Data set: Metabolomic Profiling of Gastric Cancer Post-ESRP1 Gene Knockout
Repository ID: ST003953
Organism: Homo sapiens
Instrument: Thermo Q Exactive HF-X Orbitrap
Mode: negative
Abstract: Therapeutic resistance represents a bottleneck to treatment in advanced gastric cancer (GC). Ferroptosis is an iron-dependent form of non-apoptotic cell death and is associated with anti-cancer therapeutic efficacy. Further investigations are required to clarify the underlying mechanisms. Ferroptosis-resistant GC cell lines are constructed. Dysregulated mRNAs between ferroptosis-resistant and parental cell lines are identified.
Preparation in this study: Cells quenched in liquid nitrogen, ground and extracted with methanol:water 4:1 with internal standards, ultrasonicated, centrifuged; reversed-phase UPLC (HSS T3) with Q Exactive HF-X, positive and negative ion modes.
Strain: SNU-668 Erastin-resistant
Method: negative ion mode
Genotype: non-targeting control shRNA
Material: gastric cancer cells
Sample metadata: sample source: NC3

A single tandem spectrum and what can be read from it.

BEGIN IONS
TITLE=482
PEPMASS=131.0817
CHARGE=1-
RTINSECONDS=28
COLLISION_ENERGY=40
70.0287 81 C3H4NO- (loss of C2H7NO)
71.0128 97 C3H3O2- (loss of C2H8N2)
72.0080 43 C2H2NO2- (loss of C3H9N)
88.0393 747 C3H6NO2- (loss of C2H5N)
95.0241 54
96.9684 67
113.0346 159
114.0186 266
115.0027 236
131.0815 999 C5H11N2O2- (precursor)
END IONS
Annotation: Composition C5H11N2O2-; not identified further. May be an in-source fragment.
